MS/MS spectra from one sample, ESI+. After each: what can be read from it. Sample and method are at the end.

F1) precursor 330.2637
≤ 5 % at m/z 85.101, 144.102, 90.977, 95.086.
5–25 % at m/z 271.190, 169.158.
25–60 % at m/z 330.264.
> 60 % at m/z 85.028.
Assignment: [M+H]+ of CAR 11:0, C18H35NO4 (rule-based lipid annotation). Branching and the place of the chain on the backbone are not determined. It comes off at 4.0 min.
Peaks:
  85.028 C4H5O2+
  169.158 C11H21O+ loss of C7H15NO3
  271.190 C15H27O4+ loss of C3H9N
  330.264 precursor

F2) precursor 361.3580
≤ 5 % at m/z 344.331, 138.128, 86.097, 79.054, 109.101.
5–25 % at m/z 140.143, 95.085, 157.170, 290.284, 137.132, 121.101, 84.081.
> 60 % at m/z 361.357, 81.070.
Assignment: C24H45N2+; most likely C24H44N2 as [M+H]+. No structure assigned. It comes off at 3.8 min.
Candidates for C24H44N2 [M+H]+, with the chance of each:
  CC(C)=CCCC(C)=CCCC(C)=CCN(CC=C(C)C)CCCCN (in silico) (21%)
  something else (79%)
Peaks:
  79.054 C6H7+
  81.070 C6H9+
  84.081 C5H10N+
  86.097 C5H12N+
  95.085 C7H11+
  109.101 C8H13+
  121.101 C9H13+
  137.132 C10H17+
  138.128 C9H16N+
  140.143 C9H18N+
  157.170 C9H21N2+
  290.284 C20H36N+ loss of C4H9N
  344.331 C24H42N+ loss of NH3
  361.357 precursor

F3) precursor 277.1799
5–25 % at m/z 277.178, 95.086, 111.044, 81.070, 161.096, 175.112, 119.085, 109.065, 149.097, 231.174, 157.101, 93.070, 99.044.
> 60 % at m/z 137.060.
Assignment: Ion formula C17H25O3+; adduct and structure open. It comes off at 4.1 min.
Peaks:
  81.070 C6H9+ loss of C11H16O3
  93.070 C7H9+ loss of C10H16O3
  95.086 C7H11+ loss of C10H14O3
  99.044 C5H7O2+ loss of C12H18O
  109.065 C7H9O+ loss of C10H16O2
  111.044 C6H7O2+ loss of C11H18O
  119.085 C9H11+ loss of C8H14O3
  137.060 C8H9O2+ loss of C9H16O
  149.097 C10H13O+ loss of C7H12O2
  157.101 C12H13+ loss of C5H12O3
  161.096 C11H13O+ loss of C6H12O2
  175.112 C12H15O+ loss of C5H10O2
  231.174 C16H23O+ loss of CH2O2
  277.178 precursor

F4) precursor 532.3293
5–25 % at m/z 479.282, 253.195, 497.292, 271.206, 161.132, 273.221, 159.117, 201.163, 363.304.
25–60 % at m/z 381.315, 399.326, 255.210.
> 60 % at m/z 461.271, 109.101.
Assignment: C27H50NO7S+; most likely C27H46O7S as [M+NH4]+. No structure assigned. Likely class: Steroids and steroid derivatives. It comes off at 4.1 min.
Peaks:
  109.101 C8H13+
  159.117 C12H15+
  161.132 C12H17+
  201.163 C15H21+
  253.195 C19H25+
  255.210 C19H27+
  271.206 C19H27O+
  273.221 C19H29O+
  461.271 C27H41O4S+ loss of H9NO3
  479.282 C27H43O5S+ loss of 2 H2O + NH3
  497.292 C27H45O6S+ loss of H2O + NH3

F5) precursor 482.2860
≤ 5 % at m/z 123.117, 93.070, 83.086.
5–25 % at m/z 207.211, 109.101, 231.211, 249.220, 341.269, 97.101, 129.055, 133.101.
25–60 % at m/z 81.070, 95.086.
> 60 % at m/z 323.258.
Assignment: Ion formula C22H45NO8P+; adduct and structure open. Likely class: Glycerophospholipids. It comes off at 4.1 min.
Peaks:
  81.070 C6H9+
  83.086 C6H11+
  93.070 C7H9+
  95.086 C7H11+
  97.101 C7H13+
  109.101 C8H13+
  123.117 C9H15+
  129.055 C6H9O3+
  133.101 C10H13+
  207.211 C15H27+
  231.211 C17H27+
  249.220 C17H29O+
  323.258 C20H35O3+ loss of C2H10NO5P
  341.269 C20H37O4+ loss of C2H8NO4P

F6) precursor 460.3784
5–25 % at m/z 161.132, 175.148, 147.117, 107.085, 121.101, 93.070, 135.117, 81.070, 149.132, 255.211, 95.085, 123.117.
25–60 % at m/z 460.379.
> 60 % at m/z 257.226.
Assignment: Tentative composition C29H50NO3+. It comes off at 4.1 min.
Peaks:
  81.070 C6H9+
  93.070 C7H9+
  95.085 C7H11+
  107.085 C8H11+
  121.101 C9H13+
  123.117 C9H15+
  135.117 C10H15+
  147.117 C11H15+
  149.132 C11H17+
  161.132 C12H17+
  175.148 C13H19+
  255.211 C19H27+
  257.226 C19H29+
  460.379 precursor

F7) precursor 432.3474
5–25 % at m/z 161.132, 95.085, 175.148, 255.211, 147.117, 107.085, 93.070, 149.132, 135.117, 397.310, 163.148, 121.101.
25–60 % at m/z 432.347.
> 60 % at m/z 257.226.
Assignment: Ion formula C27H46NO3+; adduct and structure open. It comes off at 3.9 min.
Peaks:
  93.070 C7H9+
  95.085 C7H11+
  107.085 C8H11+
  121.101 C9H13+
  135.117 C10H15+
  147.117 C11H15+
  149.132 C11H17+
  161.132 C12H17+
  163.148 C12H19+
  175.148 C13H19+
  255.211 C19H27+ loss of C8H19NO3
  257.226 C19H29+ loss of C8H17NO3
  397.310 C27H41O2+ loss of H2O + NH3
  432.347 precursor

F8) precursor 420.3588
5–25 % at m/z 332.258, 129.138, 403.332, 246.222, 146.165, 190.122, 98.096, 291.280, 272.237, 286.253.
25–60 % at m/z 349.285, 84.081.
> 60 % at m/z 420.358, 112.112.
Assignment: C25H46N3O2+; most likely C25H45N3O2 as [M+H]+. No structure assigned. It comes off at 3.5 min.
Peaks:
  84.081 C5H10N+
  98.096 C6H12N+
  112.112 C7H14N+
  129.138 C7H17N2+
  146.165 C7H20N3+
  190.122 C12H16NO+
  246.222 C17H28N+ loss of C8H18N2O2
  272.237 C19H30N+ loss of C6H16N2O2
  286.253 C20H32N+ loss of C5H14N2O2
  291.280 C19H35N2+ loss of C6H11NO2
  332.258 C21H34NO2+ loss of C4H12N2
  349.285 C21H37N2O2+ loss of C4H9N
  403.332 C25H43N2O2+ loss of NH3
  420.358 precursor

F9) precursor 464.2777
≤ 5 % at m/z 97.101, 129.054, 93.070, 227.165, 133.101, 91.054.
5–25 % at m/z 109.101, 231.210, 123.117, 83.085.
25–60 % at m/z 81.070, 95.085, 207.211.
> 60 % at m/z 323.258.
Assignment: LPE 17:2, C22H42NO7P, [M+H]+; lysophosphatidylethanolamine by its class-specific fragments. The chain is known only by its carbons and double bonds. It comes off at 4.0 min.
Peaks:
  81.070 C6H9+
  83.085 C6H11+
  95.085 C7H11+
  97.101 C7H13+
  109.101 C8H13+
  123.117 C9H15+
  129.054 C6H9O3+
  207.211 C15H27+
  231.210 C17H27+
  323.258 C20H35O3+ loss of C2H8NO4P

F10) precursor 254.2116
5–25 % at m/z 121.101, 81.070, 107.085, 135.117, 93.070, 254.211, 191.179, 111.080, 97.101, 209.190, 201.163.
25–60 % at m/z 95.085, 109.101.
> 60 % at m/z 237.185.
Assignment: Ion formula C15H28NO2+; adduct and structure open. It comes off at 4.2 min.
Peaks:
  81.070 C6H9+ loss of C9H19NO2
  93.070 C7H9+ loss of C8H19NO2
  95.085 C7H11+ loss of C8H17NO2
  97.101 C7H13+ loss of C8H15NO2
  107.085 C8H11+ loss of C7H17NO2
  109.101 C8H13+ loss of C7H15NO2
  111.080 C7H11O+ loss of C8H17NO
  121.101 C9H13+ loss of C6H15NO2
  135.117 C10H15+ loss of C5H13NO2
  191.179 C14H23+ loss of CH5NO2
  201.163 C15H21+ loss of 2 H2O + NH3
  209.190 C14H25O+ loss of CH3NO
  237.185 C15H25O2+ loss of NH3
  254.211 precursor

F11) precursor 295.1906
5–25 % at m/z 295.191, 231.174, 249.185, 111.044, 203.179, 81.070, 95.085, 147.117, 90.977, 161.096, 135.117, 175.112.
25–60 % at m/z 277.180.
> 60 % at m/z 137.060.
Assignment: Ion formula C17H27O4+; adduct and structure open. It comes off at 4.1 min.
Peaks:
  81.070 C6H9+
  95.085 C7H11+
  111.044 C6H7O2+ loss of C11H20O2
  135.117 C10H15+ loss of C7H12O4
  137.060 C8H9O2+ loss of C9H18O2
  147.117 C11H15+ loss of C6H12O4
  161.096 C11H13O+ loss of C6H14O3
  175.112 C12H15O+ loss of C5H12O3
  203.179 C15H23+ loss of C2H4O4
  231.174 C16H23O+ loss of CH2O2 + H2O
  249.185 C16H25O2+ loss of CH2O2
  277.180 C17H25O3+ loss of H2O
  295.191 precursor

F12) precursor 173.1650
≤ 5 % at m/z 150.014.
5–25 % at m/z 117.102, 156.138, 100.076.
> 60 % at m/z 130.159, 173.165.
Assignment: C9H21N2O+; most likely C9H20N2O as [M+H]+. No structure assigned. Likely class: Organic carbonic acids and derivatives. It comes off at 3.5 min.
Candidates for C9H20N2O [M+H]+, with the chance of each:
  1,1-dibutylurea, CCCCN(CCCC)C(N)=O (46%)
  something else (54%)
Peaks:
  100.076 C5H10NO+ loss of C4H11N
  117.102 C5H13N2O+ loss of C4H8
  130.159 C8H20N+ loss of HNCO
  156.138 C9H18NO+ loss of NH3
  173.165 precursor

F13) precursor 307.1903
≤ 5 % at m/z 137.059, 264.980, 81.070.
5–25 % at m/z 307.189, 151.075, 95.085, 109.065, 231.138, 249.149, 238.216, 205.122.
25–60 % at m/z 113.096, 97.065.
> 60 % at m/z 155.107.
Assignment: Ion formula C18H27O4+; adduct and structure open. It comes off at 3.8 min.
Peaks:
  81.070 C6H9+
  95.085 C7H11+
  97.065 C6H9O+
  109.065 C7H9O+ loss of C11H18O3
  113.096 C7H13O+ loss of C11H14O3
  137.059 C8H9O2+ loss of C10H18O2
  151.075 C9H11O2+ loss of C9H16O2
  155.107 C9H15O2+ loss of C9H12O2
  205.122 C13H17O2+ loss of C5H10O2
  231.138 C15H19O2+ loss of C3H8O2
  249.149 C15H21O3+ loss of C3H6O
  307.189 precursor

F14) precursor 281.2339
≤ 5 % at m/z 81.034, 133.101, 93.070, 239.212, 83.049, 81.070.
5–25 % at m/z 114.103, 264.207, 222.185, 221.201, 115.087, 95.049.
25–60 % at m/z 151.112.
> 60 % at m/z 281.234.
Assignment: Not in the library, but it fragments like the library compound (CCCCCCCCCC(=O)NCCCCN=C(N)N) offset by -4.0313 = -H4. Likely C15H28N4O, observed as [M+H]+. Reads as four fewer hydrogens (two more double bonds or rings). Treat the relationship as a lead only. It comes off at 3.5 min.
Peaks:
  114.103 C5H12N3+ loss of C10H17NO
  115.087 C5H11N2O+ loss of C10H18N2
  151.112 C10H15O+ loss of C5H14N4
  221.201 C14H25N2+ loss of CH4N2O
  222.185 C14H24NO+ loss of CH5N3
  239.212 C14H27N2O+ loss of CH2N2
  264.207 C15H26N3O+ loss of NH3
  281.234 precursor

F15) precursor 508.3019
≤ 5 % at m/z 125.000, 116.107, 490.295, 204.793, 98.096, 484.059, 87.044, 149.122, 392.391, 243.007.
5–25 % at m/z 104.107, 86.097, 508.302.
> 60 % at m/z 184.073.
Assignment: Ion formula C24H47NO8P+; adduct and structure open. It comes off at 3.8 min.
Peaks:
  86.097 C5H12N+
  104.107 C5H14NO+
  125.000 C2H6O4P+
  184.073 C5H15NO4P+
  508.302 precursor

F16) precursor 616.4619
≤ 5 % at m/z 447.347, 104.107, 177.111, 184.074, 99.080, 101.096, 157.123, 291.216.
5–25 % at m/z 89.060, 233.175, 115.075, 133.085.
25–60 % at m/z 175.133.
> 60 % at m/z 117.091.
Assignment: [M+NH4]+ of C30H62O11: PPG (10), CC(O)COC(C)COC(C)COC(C)COC(C)COC(C)COC(C)COC(C)COC(C)COC(C)CO, or an isomer much like it. Likely class: Organooxygen compounds. It comes off at 4.1 min.
Candidates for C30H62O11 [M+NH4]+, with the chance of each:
  PPG (10), CC(O)COC(C)COC(C)COC(C)COC(C)COC(C)COC(C)COC(C)COC(C)COC(C)CO (46%)
  CC(O)COC(C)COC(C)COC(C)COC(C)COCC(C)OCC(C)OCC(C)OCC(C)OCC(C)O (10%)
  something else (44%)
Peaks:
  89.060 C4H9O2+
  115.075 C6H11O2+
  117.091 C6H13O2+
  133.085 C6H13O3+
  175.133 C9H19O3+
  233.175 C12H25O4+

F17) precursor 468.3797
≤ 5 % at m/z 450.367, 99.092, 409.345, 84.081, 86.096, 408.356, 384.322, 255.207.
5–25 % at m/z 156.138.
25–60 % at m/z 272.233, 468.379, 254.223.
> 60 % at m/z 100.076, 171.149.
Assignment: Ion formula C26H50N3O4+; adduct and structure open. It comes off at 3.6 min.
Peaks:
  100.076 C5H10NO+
  156.138 C9H18NO+
  171.149 C9H19N2O+
  254.223 C14H28N3O+
  272.233 C14H30N3O2+ loss of C12H20O2
  450.367 C26H48N3O3+ loss of H2O
  468.379 precursor

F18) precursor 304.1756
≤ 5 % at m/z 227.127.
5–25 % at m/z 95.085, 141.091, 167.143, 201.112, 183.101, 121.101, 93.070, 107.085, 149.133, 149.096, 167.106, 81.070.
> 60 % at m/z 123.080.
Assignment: Ion formula C14H26NO6+; adduct and structure open. It comes off at 4.2 min.
Peaks:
  81.070 C6H9+
  93.070 C7H9+
  95.085 C7H11+
  107.085 C8H11+ loss of C6H15NO6
  121.101 C9H13+ loss of C5H13NO6
  123.080 C8H11O+ loss of C6H15NO5
  141.091 C8H13O2+ loss of C6H13NO4
  149.096 C10H13O+ loss of C4H13NO5
  149.133 C11H17+ loss of C3H9NO6
  167.106 C10H15O2+ loss of C4H11NO4
  167.143 C11H19O+ loss of C3H7NO5
  183.101 C10H15O3+ loss of C4H11NO3
  201.112 C10H17O4+ loss of C4H9NO2

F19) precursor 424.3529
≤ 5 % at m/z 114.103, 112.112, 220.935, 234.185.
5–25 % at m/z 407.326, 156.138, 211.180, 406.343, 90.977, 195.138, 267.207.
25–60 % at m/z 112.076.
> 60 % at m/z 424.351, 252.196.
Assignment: C24H46N3O3+; most likely C24H45N3O3 as [M+H]+. No structure assigned. It comes off at 3.6 min.
Peaks:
  112.076 C6H10NO+
  112.112 C7H14N+
  114.103 C5H12N3+
  156.138 C9H18NO+
  195.138 C12H19O2+
  211.180 C12H23N2O+
  234.185 C15H24NO+ loss of C9H22N2O2
  252.196 C15H26NO2+ loss of C9H20N2O
  267.207 C15H27N2O2+ loss of C9H19NO
  406.343 C24H44N3O2+ loss of H2O
  407.326 C24H43N2O3+ loss of NH3
  424.351 precursor

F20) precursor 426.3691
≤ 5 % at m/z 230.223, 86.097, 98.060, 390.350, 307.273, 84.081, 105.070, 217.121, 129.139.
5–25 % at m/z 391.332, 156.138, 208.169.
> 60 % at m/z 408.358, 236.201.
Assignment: C24H48N3O3+; most likely C24H47N3O3 as [M+H]+. No structure assigned. Likely class: Fatty Acyls. It comes off at 3.5 min.
Peaks:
  156.138 C9H18NO+
  208.169 C13H22NO+
  236.201 C15H26NO+ loss of C9H22N2O2
  391.332 C24H43N2O2+ loss of H2O + NH3
  408.358 C24H46N3O2+ loss of H2O

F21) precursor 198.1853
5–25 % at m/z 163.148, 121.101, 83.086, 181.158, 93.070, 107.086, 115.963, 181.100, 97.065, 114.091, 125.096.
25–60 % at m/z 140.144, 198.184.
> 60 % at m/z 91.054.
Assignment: Ion formula C12H24NO+; adduct and structure open. It comes off at 3.6 min.
Peaks:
  83.086 C6H11+ loss of C6H13NO
  91.054 C7H7+ loss of C5H17NO
  93.070 C7H9+ loss of C5H15NO
  97.065 C6H9O+ loss of C6H15N
  107.086 C8H11+ loss of C4H13NO
  114.091 C6H12NO+ loss of C6H12
  121.101 C9H13+ loss of C3H11NO
  125.096 C8H13O+ loss of C4H11N
  140.144 C9H18N+ loss of C3H6O
  163.148 C12H19+ loss of H2O + NH3
  181.158 C12H21O+ loss of NH3
  198.184 precursor

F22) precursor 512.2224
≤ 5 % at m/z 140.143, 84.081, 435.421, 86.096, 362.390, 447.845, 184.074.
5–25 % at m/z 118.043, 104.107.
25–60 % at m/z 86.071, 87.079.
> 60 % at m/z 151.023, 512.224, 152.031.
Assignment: Unassigned. It comes off at 3.6 min.

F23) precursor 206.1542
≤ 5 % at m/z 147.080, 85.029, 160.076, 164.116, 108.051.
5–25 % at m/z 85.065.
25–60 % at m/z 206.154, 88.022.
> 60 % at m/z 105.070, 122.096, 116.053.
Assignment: C13H20NO+; most likely C13H19NO as [M+H]+. No structure assigned. Likely class: Fatty Acyls. It comes off at 3.7 min.
Candidates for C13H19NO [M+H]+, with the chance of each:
  N-(2-phenylethyl)pentanamide, CCCCC(=O)NCCc1ccccc1 (19%)
  3-methyl-n-(2-phenylethyl)butanamide, CC(C)CC(=O)NCCc1ccccc1 (19%)
  2-Methylbutyric acid 2-phenylethylamide, CCC(C)C(=O)NCCc1ccccc1 (3%)
  something else (59%)
Peaks:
  85.065 C5H9O+ loss of C8H11N
  105.070 C8H9+ loss of C5H11NO
  122.096 C8H12N+ loss of C5H8O
  147.080 C10H11O+ loss of C3H9N
  206.154 precursor

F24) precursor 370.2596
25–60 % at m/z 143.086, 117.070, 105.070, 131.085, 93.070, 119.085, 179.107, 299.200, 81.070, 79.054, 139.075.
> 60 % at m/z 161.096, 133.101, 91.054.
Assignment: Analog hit: 7-hydroxy-1,4a-dimethyl-9-oxo-7-propan-2-yl-2,3,4,4b,5,6,10,10a-octahydrophenanthrene-1-carboxylic acid | CC(C)C1(O)C=C2C(=O)CC3C(C)(C(=O)O)CCCC3(C)C2CC1 | [M+NH4]+ | delta +18.0106 | +H2O. That gives C20H36NO5+. Treat the relationship as a lead only. It comes off at 3.7 min.
Peaks:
  79.054 C6H7+
  81.070 C6H9+
  91.054 C7H7+
  93.070 C7H9+
  105.070 C8H9+
  117.070 C9H9+
  119.085 C9H11+
  131.085 C10H11+
  133.101 C10H13+
  139.075 C8H11O2+
  143.086 C11H11+
  161.096 C11H13O+

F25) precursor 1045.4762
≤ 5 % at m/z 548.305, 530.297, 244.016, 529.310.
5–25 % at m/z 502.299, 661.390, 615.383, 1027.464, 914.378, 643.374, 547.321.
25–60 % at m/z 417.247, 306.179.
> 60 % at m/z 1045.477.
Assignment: Unknown. It comes off at 4.1 min.

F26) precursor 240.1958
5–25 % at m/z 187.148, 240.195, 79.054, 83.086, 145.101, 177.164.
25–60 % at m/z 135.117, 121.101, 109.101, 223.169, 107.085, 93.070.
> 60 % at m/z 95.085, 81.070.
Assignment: Ion formula C14H26NO2+; adduct and structure open. It comes off at 4.1 min.
Peaks:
  79.054 C6H7+ loss of C8H19NO2
  81.070 C6H9+ loss of C8H17NO2
  83.086 C6H11+ loss of C8H15NO2
  93.070 C7H9+ loss of C7H17NO2
  95.085 C7H11+ loss of C7H15NO2
  107.085 C8H11+ loss of C6H15NO2
  109.101 C8H13+ loss of C6H13NO2
  121.101 C9H13+ loss of C5H13NO2
  135.117 C10H15+ loss of C4H11NO2
  145.101 C11H13+ loss of C3H13NO2
  177.164 C13H21+ loss of CH5NO2
  187.148 C14H19+ loss of 2 H2O + NH3
  223.169 C14H23O2+ loss of NH3
  240.195 precursor

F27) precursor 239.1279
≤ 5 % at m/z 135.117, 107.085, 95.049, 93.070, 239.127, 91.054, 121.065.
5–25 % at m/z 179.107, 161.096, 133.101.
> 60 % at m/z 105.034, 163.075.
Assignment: C13H19O4+; most likely C13H18O4 as [M+H]+. No structure assigned. Likely class: Benzene and substituted derivatives. It comes off at 3.6 min.
Peaks:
  105.034 C7H5O+ loss of C6H14O3
  107.085 C8H11+ loss of C5H8O4
  133.101 C10H13+ loss of C3H6O4
  135.117 C10H15+ loss of C3H4O4
  161.096 C11H13O+ loss of C2H6O3
  163.075 C10H11O2+ loss of C3H8O2
  179.107 C11H15O2+ loss of C2H4O2
  239.127 precursor

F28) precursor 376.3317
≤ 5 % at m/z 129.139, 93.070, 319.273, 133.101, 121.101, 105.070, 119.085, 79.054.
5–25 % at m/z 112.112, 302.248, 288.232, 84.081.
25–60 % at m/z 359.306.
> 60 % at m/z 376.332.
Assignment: Level 3: related to FA 18:3 amide of spermidine, with -C2H6 (-30.0470 Da). Formula C23H41N3O, [M+H]+. Treat the relationship as a lead only. It comes off at 3.6 min.
Peaks:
  79.054 C6H7+
  84.081 C5H10N+
  93.070 C7H9+
  105.070 C8H9+
  112.112 C7H14N+
  119.085 C9H11+
  121.101 C9H13+
  129.139 C7H17N2+
  133.101 C10H13+
  288.232 C19H30NO+ loss of C4H12N2
  302.248 C20H32NO+ loss of C3H10N2
  319.273 C20H35N2O+ loss of C3H7N
  359.306 C23H39N2O+ loss of NH3
  376.332 precursor

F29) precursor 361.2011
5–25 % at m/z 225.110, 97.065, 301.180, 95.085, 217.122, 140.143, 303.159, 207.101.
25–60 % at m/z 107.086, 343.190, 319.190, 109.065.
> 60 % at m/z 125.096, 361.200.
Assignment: Ion formula C21H29O5+; adduct and structure open. It comes off at 3.7 min.
Peaks:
  95.085 C7H11+
  97.065 C6H9O+
  107.086 C8H11+
  109.065 C7H9O+
  125.096 C8H13O+
  207.101 C12H15O3+ loss of C9H14O2
  217.122 C14H17O2+ loss of C7H12O3
  301.180 C19H25O3+ loss of C2H4O2
  303.159 C18H23O4+ loss of C3H6O
  319.190 C19H27O4+ loss of C2H2O
  343.190 C21H27O4+ loss of H2O
  361.200 precursor

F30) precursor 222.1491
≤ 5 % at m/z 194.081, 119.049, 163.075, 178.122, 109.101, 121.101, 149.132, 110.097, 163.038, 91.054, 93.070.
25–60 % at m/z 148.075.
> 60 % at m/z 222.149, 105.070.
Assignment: Ion formula C13H20NO2+; adduct and structure open. Likely class: Fatty Acyls. It comes off at 3.5 min.
Peaks:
  105.070 C8H9+ loss of C5H11NO2
  109.101 C8H13+ loss of C5H7NO2
  110.097 C7H12N+ loss of C6H8O2
  119.049 C8H7O+ loss of C5H13NO
  121.101 C9H13+ loss of C4H7NO2
  148.075 C9H10NO+ loss of C4H10O
  149.132 C11H17+ loss of C2H3NO2
  163.075 C10H11O2+ loss of C3H9N
  178.122 C11H16NO+ loss of C2H4O
  222.149 precursor

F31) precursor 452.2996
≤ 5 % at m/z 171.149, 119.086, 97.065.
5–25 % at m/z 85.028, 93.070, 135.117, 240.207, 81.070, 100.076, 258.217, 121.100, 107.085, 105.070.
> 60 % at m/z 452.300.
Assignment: Lipid: CAR 18:4;O2 (C25H41NO6, [M+H]+). Only the carbons, unsaturation and extra oxygens of the chain are known. It comes off at 3.9 min.
Peaks:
  81.070 C6H9+
  85.028 C4H5O2+
  93.070 C7H9+
  97.065 C6H9O+
  100.076 C5H10NO+
  105.070 C8H9+
  107.085 C8H11+
  119.086 C9H11+
  121.100 C9H13+
  135.117 C10H15+
  452.300 precursor

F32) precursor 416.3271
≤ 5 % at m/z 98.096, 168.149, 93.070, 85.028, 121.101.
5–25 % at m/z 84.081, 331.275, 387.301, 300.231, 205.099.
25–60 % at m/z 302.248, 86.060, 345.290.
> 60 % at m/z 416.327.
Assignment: Tentative composition C25H42N3O2+. It comes off at 4.0 min.
Candidates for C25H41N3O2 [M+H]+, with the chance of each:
  C=NC12CCC3C4CCC(NC(=O)C(C)(C)C)C4(C)CCC3C1(C)CCC(=O)N2C (14%)
  something else (86%)
Peaks:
  84.081 C5H10N+
  85.028 C4H5O2+
  86.060 C4H8NO+
  93.070 C7H9+
  98.096 C6H12N+
  121.101 C9H13+
  168.149 C9H18N3+
  300.231 C20H30NO+ loss of C5H12N2O
  302.248 C20H32NO+ loss of C5H10N2O
  331.275 C21H35N2O+ loss of C4H7NO
  345.290 C22H37N2O+ loss of C3H5NO
  387.301 C24H39N2O2+ loss of CH3N
  416.327 precursor

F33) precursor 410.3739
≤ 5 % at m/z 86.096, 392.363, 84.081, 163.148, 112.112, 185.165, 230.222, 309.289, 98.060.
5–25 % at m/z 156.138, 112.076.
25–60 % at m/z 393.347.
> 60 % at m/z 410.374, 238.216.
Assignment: C24H48N3O2+; most likely C24H47N3O2 as [M+H]+. No structure assigned. It comes off at 4.1 min.
Peaks:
  112.076 C6H10NO+
  156.138 C9H18NO+
  238.216 C15H28NO+ loss of C9H20N2O
  393.347 C24H45N2O2+ loss of NH3
  410.374 precursor

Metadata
Organism: Tunicata
Mass spectrometer: Q Exactive
Preparation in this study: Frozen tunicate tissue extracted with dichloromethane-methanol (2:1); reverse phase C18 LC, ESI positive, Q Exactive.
Study design: Didemnid tunicates were collected around Algoa Bay, extracted for untargeted LC-MS/MS. The data were used for feature-based molecular networking and GNPS ion identity networking to explore natural products across tunicate species and sites.
Method: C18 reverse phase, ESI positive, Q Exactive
Extract: dichloromethane-methanol (2:1)
Material: tunicate tissue
Title: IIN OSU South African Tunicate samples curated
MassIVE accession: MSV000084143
